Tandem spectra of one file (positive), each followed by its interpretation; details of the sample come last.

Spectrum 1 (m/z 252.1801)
117.0539 100 C5H9O3+
184.0435 58
What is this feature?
Ion formula C11H26NO5+; adduct and structure open. This ion alone may not settle the call. It comes off at 377 s.

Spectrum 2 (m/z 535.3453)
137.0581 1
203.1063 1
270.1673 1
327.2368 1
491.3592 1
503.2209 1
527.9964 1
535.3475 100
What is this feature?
No confident match or formula. It comes off at 401 s.

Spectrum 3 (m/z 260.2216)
70.0647 4
88.0752 100 C4H10NO+
106.0857 22 C4H12NO2+
199.1686 85 C12H23O2+ (C2H7NO lost)
216.0561 7
240.0564 7
244.0509 7
260.2214 47 precursor
Identity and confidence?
C14H30NO3+; most likely C14H29NO3 as [M+H]+. No structure assigned. Likely class: Fatty Acyls. It comes off at 404 s.
Ranked candidates for C14H29NO3 [M+H]+: N,N-bis(2-hydroxyethyl)decanamide, CCCCCCCCCC(=O)N(CCO)CCO (0.30); 2-(2-hydroxyethylamino)ethyl decanoate, CCCCCCCCCC(=O)OCCNCCO (0.09); something else (0.61)

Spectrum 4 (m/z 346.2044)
110.0596 10 C6H8NO+
128.0702 15 C6H10NO2+
135.1164 7 C10H15+
158.0630 23 C7H12NOS+
159.0470 8 C7H11O2S+
176.0735 96 C7H14NO2S+
177.0765 9
194.0840 100 C7H16NO3S+
195.0873 9
298.2005 41 C16H28NO4+ (CH4S lost)
299.2037 10
328.1932 18 C17H30NO3S+ (H2O lost)
329.2009 4
346.2036 28 precursor
What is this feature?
Tentative composition C17H32NO4S+. It comes off at 428 s.

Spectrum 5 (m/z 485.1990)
109.1009 7 C8H13+
121.0648 6 C8H9O+
121.1006 6 C9H13+
149.0956 9 C10H13O+
159.1169 6 C12H15+
163.0751 6 C10H11O2+
165.0906 7 C10H13O2+
179.1064 6 C11H15O2+
189.1268 5 C13H17O+
195.0628 16 C8H12NaO4+
209.0779 31 C9H14NaO4+
213.0735 24
213.0919 5
217.0850 5 C13H13O3+
227.1424 6 C16H19O+
231.1377 5 C15H19O2+
281.0972 14
295.1144 100 C13H20NaO6+
299.1096 77 C12H20NaO7+
371.1988 6
381.1505 62 C17H26NaO8+
385.1454 27 C16H26NaO9+
411.1859 7
421.2338 6
425.1547 6
441.2197 6
453.2320 7
467.2212 12
Identity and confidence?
C21H34NaO11+; most likely C21H34O11 as [M+Na]+. No structure assigned. It comes off at 450 s.
Ranked candidates for C21H34O11 [M+Na]+: COC(=O)CC(C)OC(=O)CC(C)OC(=O)CC(C)OC(=O)CC(C)OC(=O)CC(C)O (in silico) (0.23); something else (0.77)

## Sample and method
Source given for the study: environmental samples
MS platform: LTQ Orbitrap Elite
Study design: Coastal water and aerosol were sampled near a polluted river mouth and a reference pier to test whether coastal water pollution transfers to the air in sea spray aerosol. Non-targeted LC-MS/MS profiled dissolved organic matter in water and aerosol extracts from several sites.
Setting: surf zone
Site: Imperial Beach
Latitude and longitude as deposited: 32.58 N, 117.13 W
Extract: PPL solid-phase extraction
Method: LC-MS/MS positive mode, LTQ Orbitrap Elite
Material: seawater or river water
Project: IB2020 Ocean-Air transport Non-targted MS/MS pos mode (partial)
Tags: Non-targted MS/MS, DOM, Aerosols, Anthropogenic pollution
